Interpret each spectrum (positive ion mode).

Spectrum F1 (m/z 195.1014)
++++ >60%: 81.0334 [C5H5O+], 153.0544 [C8H9O3+ (loss of C3H6)]
+++ 25-60%: 109.0282 [C6H5O2+ (loss of C5H10O)], 125.0596 [C7H9O2+ (loss of C4H6O)], 149.0595 [C9H9O2+ (loss of C2H6O)], 163.0750 [C10H11O2+ (loss of CH4O)]
++ 5-25%: 89.0594, 113.9405, 113.9634, 177.0910 [C11H13O2+ (loss of H2O)]
Assignment: C11H15O3+; most likely C11H14O3 as [M+H]+. No structure assigned. Retention 3.3 min.

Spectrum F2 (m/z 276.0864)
++++ >60%: 276.0863 [precursor]
+++ 25-60%: 157.0495 [C7H9O4+]
++ 5-25%: 115.0388 [C5H7O3+], 129.0181 [C5H5O4+], 200.0705 [C12H10NO2+ (loss of C2H4O3)], 244.0604 [C13H10NO4+ (loss of CH4O)]
+ <5%: 111.0074 [C5H3O3+], 133.0494 [C5H9O4+], 248.0922 [C13H14NO4+ (loss of CO)], 258.0411
Assignment: Tentative composition C14H14NO5+. Retention 3.3 min.

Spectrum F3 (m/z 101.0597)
++++ >60%: 55.0545 [C4H7+ (loss of CH2O2)], 56.9650, 83.0490 [C5H7O+ (loss of H2O)]
+++ 25-60%: 59.0493 [C3H7O+ (loss of C2H2O)], 61.0074, 70.0124, 74.0964, 83.0853, 101.0598 [precursor]
++ 5-25%: 74.0598
Assignment: C5H9O2+; most likely C5H8O2 as [M+H]+. No structure assigned. Retention 3.3 min.
Structure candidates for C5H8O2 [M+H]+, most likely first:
13% Acetylacetone, CC(=O)CC(C)=O
11% 4-Oxopentanal, CC(=O)CCC=O
7% Glutaraldehyde, O=CCCCC=O
6% 5-valerolactone, O=C1CCCCO1
63% something else

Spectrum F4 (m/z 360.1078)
++++ >60%: 314.1015 [C17H16NO5+ (loss of CH2O2)]
++ 5-25%: 105.0335 [C7H5O+], 123.0440 [C7H7O2+], 151.0388 [C8H7O3+], 152.0708 [C8H10NO2+], 163.0756 [C10H11O2+], 164.0707 [C9H10NO2+], 208.0606 [C10H10NO4+], 315.1065, 360.1082 [precursor]
Assignment: C18H18NO7+; most likely C18H17NO7 as [M+H]+. No structure assigned. Retention 3.3 min.

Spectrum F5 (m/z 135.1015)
++++ >60%: 73.0648 [C4H9O+ (loss of C2H6O2)]
++ 5-25%: 89.0596 [C4H9O2+ (loss of C2H6O)]
+ <5%: 59.0492, 74.0680, 117.0907, 118.0318
Assignment: The ion is C6H15O3+. Retention 3.4 min.

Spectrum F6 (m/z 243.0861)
++++ >60%: 167.0338 [C8H7O4+ (loss of C3H8O2)], 179.0701 [C10H11O3+ (loss of CH2O2 + H2O)]
+++ 25-60%: 184.0602
++ 5-25%: 60.0445, 137.0595 [C8H9O2+], 138.0551, 152.0704, 155.0702 [C8H11O3+ (loss of C3H4O3)], 183.0654 [C9H11O4+ (loss of C2H4O2)], 197.0804 [C10H13O4+ (loss of CH2O2)]
Assignment: C11H15O6+; most likely C11H14O6 as [M+H]+. No structure assigned. Retention 3.4 min.

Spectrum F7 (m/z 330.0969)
++++ >60%: 330.0963 [precursor]
++ 5-25%: 91.0542 [C7H7+], 98.9840, 284.0914 [C16H14NO4+ (loss of CH2O2)]
+ <5%: 123.0438 [C7H7O2+], 149.0230 [C8H5O3+], 162.0547 [C9H8NO2+], 174.0553 [C10H8NO2+], 208.0606 [C10H10NO4+], 285.0960
Assignment: C17H16NO6+; most likely C17H15NO6 as [M+H]+. No structure assigned. Retention 3.4 min.

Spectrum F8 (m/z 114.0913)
++++ >60%: 114.0912 [precursor]
++ 5-25%: 67.0543 [C5H7+ (loss of CH5NO)], 69.0699 [C5H9+ (loss of CH3NO)], 72.9371, 79.0541 [C6H7+ (loss of H2O + NH3)], 96.0807 [C6H10N+ (loss of H2O)]
+ <5%: 71.0491 [C4H7O+ (loss of C2H5N)], 73.0647 [C4H9O+ (loss of C2H3N)], 95.0489, 97.0647 [C6H9O+ (loss of NH3)]
Assignment: The ion is C6H12NO+. Retention 3.4 min.

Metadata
The study covers: Aspergillaceae sp., Meruliaceae sp.
Instrument: Q Exactive Plus
Study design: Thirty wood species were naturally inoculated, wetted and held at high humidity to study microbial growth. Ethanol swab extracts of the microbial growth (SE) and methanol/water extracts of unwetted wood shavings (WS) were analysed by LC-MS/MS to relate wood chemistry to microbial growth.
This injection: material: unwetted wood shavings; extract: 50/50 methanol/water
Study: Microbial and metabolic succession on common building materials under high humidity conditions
Keywords: metabolomics, built environment, wood
Repository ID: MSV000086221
